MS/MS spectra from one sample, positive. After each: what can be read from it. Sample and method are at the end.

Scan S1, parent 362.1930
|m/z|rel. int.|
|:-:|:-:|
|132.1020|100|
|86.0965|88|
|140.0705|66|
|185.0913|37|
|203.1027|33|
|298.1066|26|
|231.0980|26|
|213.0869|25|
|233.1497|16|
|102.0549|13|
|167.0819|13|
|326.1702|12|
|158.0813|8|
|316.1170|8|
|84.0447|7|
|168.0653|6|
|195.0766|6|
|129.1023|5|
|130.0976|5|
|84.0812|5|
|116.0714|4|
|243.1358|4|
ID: C15H28N3O7+; most likely C15H27N3O7 as [M+H]+. No structure assigned. Confidence 0.99. RT = 69 s.
Chance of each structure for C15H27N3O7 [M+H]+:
- Glu-Thr-Leu, CC(C)CC(NC(=O)C(NC(=O)C(N)CCC(=O)O)C(C)O)C(=O)O: 7%
- Glu-Thr-Ile, CCC(C)C(NC(=O)C(NC(=O)C(N)CCC(=O)O)C(C)O)C(=O)O: 4%
- something else: 89%

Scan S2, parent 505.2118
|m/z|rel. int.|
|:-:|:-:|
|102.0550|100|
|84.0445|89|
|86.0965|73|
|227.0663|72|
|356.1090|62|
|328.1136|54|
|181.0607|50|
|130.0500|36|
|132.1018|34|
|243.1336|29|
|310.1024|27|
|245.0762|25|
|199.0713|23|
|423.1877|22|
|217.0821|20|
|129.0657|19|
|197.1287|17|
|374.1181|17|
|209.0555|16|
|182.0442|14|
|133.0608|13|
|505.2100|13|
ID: C20H33N4O11+; most likely C20H32N4O11 as [M+H]+. No structure assigned. Class: Polypeptides. Confidence 0.97. RT = 72 s

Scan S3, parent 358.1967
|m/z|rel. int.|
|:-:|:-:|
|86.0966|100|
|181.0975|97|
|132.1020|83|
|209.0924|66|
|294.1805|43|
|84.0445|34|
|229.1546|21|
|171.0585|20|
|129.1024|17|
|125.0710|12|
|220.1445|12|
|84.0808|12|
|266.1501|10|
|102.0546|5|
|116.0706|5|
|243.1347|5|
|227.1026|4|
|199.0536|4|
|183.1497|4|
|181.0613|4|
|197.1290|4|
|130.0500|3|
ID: C16H28N3O6+; most likely C16H27N3O6 as [M+H]+. No structure assigned. Confidence 0.96. RT = 73 s

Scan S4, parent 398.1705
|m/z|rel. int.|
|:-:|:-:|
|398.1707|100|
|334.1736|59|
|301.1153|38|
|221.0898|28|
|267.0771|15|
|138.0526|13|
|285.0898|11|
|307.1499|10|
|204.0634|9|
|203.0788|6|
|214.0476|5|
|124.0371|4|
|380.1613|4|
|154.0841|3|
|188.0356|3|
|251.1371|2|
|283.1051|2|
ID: No annotation. RT = 74 s

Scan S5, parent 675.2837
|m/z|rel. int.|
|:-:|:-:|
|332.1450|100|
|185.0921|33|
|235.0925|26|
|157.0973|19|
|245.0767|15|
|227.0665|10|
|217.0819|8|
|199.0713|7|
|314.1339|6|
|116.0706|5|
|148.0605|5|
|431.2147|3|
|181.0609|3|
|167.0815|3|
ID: C27H43N6O14+; most likely C27H42N6O14 as [M+H]+. No structure assigned. Class: Polypeptides. Confidence 0.98. RT = 77 s

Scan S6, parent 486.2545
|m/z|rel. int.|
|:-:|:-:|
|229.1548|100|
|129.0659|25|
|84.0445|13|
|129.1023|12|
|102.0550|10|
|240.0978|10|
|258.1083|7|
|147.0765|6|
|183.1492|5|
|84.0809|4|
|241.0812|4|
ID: Ion formula C21H36N5O8+; adduct and structure open. Confidence 0.97. RT = 82 s

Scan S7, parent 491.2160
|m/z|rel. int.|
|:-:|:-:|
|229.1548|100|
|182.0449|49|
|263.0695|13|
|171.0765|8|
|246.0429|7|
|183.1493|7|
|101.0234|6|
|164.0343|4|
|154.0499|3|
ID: Ion formula C20H35N4O8S+; adduct and structure open. Class: Polypeptides. Confidence 1.00. RT = 83 s

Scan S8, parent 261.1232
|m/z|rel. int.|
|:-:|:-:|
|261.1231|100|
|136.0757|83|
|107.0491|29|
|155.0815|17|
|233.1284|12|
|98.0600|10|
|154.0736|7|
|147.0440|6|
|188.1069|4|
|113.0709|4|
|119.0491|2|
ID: Putatively cyclo(tyrosyl-prolyl) (C14H16N2O3, [M+H]+): O=C1C(Cc2ccc(O)cc2)N=C(O)C2CCCN12. Class: Organic acids and derivatives > Carboxylic acids and derivatives. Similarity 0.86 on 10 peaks. RT = 85 s

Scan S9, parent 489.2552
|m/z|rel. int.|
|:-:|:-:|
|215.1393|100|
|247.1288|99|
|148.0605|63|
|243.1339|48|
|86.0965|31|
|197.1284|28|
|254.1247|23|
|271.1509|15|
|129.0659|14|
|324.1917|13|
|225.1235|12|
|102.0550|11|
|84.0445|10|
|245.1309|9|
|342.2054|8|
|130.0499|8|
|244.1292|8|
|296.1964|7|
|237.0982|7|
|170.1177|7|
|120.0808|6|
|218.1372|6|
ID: C21H37N4O9+; most likely C21H36N4O9 as [M+H]+. No structure assigned. Class: Polypeptides. Confidence 0.99. RT = 86 s

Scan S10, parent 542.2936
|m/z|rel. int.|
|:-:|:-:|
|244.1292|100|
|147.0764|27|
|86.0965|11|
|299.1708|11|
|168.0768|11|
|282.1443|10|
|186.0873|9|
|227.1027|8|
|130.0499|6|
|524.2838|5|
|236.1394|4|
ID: C23H40N7O8+; most likely C23H39N7O8 as [M+H]+. No structure assigned. Class: Polypeptides. Confidence 0.98. RT = 87 s.
Chance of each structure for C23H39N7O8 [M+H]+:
- CC(C)CC(NC(=O)CNC(=O)C(N)CCC(N)=O)C(=O)N1CCCC1C(=O)NC(CCC(N)=O)C(=O)O (in silico): 10%
- CCC(C)C(NC(=O)CNC(=O)C(N)CCC(N)=O)C(=O)N1CCCC1C(=O)NC(CCC(N)=O)C(=O)O (in silico): 3%
- something else: 87%

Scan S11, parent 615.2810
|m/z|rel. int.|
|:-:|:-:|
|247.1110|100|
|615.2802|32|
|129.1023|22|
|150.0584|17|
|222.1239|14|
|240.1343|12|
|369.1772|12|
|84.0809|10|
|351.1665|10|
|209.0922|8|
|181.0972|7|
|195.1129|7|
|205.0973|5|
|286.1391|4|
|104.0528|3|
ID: C26H43N6O9S+; most likely C26H42N6O9S as [M+H]+. No structure assigned. Class: Polypeptides. Confidence 0.96. RT = 87 s.
Chance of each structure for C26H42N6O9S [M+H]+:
- CSCCC(NC(=O)C1CCCN1C(=O)C(CCC(=O)O)NC(=O)C(CCCCN)NC(=O)C1CCC(=O)N1)C(=O)O (in silico): 23%
- something else: 77%

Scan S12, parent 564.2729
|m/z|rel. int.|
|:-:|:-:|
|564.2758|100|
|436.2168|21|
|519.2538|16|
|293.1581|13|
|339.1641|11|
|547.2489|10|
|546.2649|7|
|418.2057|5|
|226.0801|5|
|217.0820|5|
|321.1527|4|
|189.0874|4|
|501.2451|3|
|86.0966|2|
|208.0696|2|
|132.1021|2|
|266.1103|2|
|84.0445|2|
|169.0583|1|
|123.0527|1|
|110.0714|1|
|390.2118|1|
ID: C23H39N7NaO8+; most likely C23H39N7O8 as [M+Na]+. No structure assigned. Class: Polypeptides. Confidence 0.98. RT = 87 s

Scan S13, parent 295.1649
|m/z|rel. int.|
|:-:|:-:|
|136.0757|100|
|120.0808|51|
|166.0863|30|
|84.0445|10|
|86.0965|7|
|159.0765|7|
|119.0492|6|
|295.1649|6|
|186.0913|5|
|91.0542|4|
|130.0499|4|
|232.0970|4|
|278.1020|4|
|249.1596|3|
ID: C15H22N2O4, [M+H]+: H-Tyr-Leu-OH or an isomer (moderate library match). CC(C)CC(NC(=O)C(N)Cc1ccc(O)cc1)C(=O)O. (Carboxylic acids and derivatives). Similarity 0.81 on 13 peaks. RT = 88 s

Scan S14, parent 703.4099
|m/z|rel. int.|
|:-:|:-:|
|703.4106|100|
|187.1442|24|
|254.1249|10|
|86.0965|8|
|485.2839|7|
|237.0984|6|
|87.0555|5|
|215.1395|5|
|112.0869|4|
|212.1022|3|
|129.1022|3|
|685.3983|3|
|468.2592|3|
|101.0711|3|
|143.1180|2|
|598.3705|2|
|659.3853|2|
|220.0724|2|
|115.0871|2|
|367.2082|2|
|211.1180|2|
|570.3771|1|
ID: Best formula C38H51FN8O4 as [M+H]+; not identified further. RT = 88 s

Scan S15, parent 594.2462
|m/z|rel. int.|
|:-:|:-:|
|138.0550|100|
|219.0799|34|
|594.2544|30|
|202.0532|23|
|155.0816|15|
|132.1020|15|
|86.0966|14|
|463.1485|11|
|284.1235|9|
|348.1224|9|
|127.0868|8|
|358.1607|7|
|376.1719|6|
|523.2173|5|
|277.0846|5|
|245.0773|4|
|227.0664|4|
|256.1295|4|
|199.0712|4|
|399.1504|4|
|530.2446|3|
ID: C23H40N5O11S+; most likely C23H39N5O11S as [M+H]+. No structure assigned. Confidence 0.95. RT = 89 s

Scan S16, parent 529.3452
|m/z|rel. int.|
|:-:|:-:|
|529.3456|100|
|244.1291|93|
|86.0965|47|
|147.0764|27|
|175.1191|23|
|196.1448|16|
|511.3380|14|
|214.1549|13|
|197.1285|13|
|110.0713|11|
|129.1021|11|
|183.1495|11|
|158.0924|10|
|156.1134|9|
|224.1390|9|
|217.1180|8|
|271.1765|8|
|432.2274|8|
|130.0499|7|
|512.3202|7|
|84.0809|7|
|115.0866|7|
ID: C23H45N8O6+; most likely C23H44N8O6 as [M+H]+. No structure assigned. Class: Polypeptides. Confidence 0.85. RT = 91 s

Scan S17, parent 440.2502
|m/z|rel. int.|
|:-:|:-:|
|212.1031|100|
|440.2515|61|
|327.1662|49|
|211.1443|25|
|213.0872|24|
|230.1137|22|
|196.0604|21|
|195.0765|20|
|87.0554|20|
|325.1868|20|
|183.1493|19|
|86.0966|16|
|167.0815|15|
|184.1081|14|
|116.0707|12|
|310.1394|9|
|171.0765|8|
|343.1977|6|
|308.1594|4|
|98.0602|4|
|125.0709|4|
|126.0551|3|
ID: C20H34N5O6+; most likely C20H33N5O6 as [M+H]+. No structure assigned. Confidence 0.99. RT = 91 s.
Chance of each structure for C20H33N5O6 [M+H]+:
- CC(C)CC(N)C(=O)N1CCCC1C(=O)NC(CC(N)=O)C(=O)N1CCCC1C(=O)O (in silico): 6%
- CCC(C)C(N)C(=O)N1CCCC1C(=O)NC(CC(N)=O)C(=O)N1CCCC1C(=O)O (in silico): 4%
- something else: 90%

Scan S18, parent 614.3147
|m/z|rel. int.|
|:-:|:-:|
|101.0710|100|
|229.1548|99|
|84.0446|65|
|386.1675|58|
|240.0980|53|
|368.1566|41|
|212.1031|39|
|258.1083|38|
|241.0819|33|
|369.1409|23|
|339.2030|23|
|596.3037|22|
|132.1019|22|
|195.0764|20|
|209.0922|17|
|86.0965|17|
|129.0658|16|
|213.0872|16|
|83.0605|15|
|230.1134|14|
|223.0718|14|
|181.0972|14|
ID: C26H44N7O10+; most likely C26H43N7O10 as [M+H]+. No structure assigned. Class: Polypeptides. Confidence 0.99. RT = 92 s

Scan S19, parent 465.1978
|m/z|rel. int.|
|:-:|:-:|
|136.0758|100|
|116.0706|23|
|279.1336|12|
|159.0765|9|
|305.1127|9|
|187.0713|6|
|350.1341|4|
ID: C21H29N4O8+; most likely C21H28N4O8 as [M+H]+. No structure assigned. Confidence 0.98. RT = 92 s

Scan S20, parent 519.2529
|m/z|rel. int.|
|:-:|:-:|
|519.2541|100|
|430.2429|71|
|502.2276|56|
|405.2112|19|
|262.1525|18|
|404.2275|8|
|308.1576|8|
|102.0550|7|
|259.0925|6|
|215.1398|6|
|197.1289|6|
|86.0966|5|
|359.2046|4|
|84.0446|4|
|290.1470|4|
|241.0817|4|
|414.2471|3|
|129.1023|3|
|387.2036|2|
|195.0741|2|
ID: C22H36N6NaO7+; most likely C22H36N6O7 as [M+Na]+. No structure assigned. Class: Polypeptides. Confidence 0.98. RT = 93 s.
Chance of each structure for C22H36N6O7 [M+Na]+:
- CCC(C)C(NC(=O)C1CCCN1C(=O)CN)C(=O)N1CCCC1C(=O)NC(CC(N)=O)C(=O)O: 8%
- CC(C)CC(NC(=O)C1CCCN1C(=O)CN)C(=O)N1CCCC1C(=O)NC(CC(N)=O)C(=O)O (in silico): 3%
- something else: 89%

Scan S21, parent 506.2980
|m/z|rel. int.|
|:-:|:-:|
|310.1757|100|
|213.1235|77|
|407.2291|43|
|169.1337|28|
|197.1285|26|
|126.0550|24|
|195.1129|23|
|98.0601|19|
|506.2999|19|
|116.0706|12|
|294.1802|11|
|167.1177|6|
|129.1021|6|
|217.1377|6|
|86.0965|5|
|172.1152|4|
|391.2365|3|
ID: C25H40N5O6+; most likely C25H39N5O6 as [M+H]+. No structure assigned. Class: Polypeptides. Confidence 0.97. RT = 93 s.
Chance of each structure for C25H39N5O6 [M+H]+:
- CC(C)C(N)C(=O)N1CCCC1C(=O)N1CCCC1C(=O)N1CCCC1C(=O)N1CCCC1C(=O)O (in silico): 20%
- something else: 80%

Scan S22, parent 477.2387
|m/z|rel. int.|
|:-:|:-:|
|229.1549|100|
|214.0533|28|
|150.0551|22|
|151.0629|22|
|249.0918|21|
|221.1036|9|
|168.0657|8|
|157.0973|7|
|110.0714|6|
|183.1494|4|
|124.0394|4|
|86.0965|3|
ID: Ion formula C20H37N4O7S+; adduct and structure open. Class: Polypeptides. Confidence 0.95. RT = 94 s

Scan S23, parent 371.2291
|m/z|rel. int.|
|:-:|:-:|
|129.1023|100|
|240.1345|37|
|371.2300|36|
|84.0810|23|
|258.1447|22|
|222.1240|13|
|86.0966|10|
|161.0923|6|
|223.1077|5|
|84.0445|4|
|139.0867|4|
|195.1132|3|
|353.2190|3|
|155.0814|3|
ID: Ion formula C17H31N4O5+; adduct and structure open. Confidence 1.00. RT = 94 s.
Chance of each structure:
- Glu-Lys-Leu, CC(C)CC(NC(=O)C(CCCCN)NC(=O)C(N)CCC(=O)O)C(=O)O as [M+H-H2O]+: 6%
- CC(C)CC(NC(=O)C(CCCCN)NC(=O)C1CCC(=O)N1)C(=O)O as [M+H]+ (in silico): 4%
- Glu-Lys-Ile, CCC(C)C(NC(=O)C(CCCCN)NC(=O)C(N)CCC(=O)O)C(=O)O as [M+H-H2O]+: 4%
- something else: 86%

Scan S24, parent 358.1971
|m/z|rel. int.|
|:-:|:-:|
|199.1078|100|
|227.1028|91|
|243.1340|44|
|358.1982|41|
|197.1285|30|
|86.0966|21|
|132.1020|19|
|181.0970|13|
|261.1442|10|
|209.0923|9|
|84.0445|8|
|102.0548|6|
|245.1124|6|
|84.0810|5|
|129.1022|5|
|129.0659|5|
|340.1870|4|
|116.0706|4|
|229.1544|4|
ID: C16H28N3O6+; most likely C16H27N3O6 as [M+H]+. No structure assigned. Confidence 0.97. RT = 95 s

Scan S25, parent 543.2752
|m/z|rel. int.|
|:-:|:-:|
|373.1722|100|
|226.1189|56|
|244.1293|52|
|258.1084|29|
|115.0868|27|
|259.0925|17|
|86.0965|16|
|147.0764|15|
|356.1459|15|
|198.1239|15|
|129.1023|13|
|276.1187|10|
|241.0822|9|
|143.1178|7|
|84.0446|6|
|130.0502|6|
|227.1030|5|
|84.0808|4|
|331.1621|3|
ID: C23H39N6O9+; most likely C23H38N6O9 as [M+H]+. No structure assigned. Confidence 0.97. RT = 95 s.
Chance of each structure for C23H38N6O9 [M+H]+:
- CCC(C)C(NC(=O)CN)C(=O)N1CCCC1C(=O)NC(CCC(N)=O)C(=O)NC(CCC(=O)O)C(=O)O (in silico): 12%
- CC(C)CC(NC(=O)CN)C(=O)N1CCCC1C(=O)NC(CCC(N)=O)C(=O)NC(CCC(=O)O)C(=O)O (in silico): 9%
- something else: 79%

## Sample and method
Species: Bacillus subtilis
Instrument: Q-Exactive
Genotype: surfactin (srf) knockout
Data set: SystemWide MS course MZmine-GNPS tutorial Test Data
Keywords: Metabolomics, MZmine, GNPS, test data
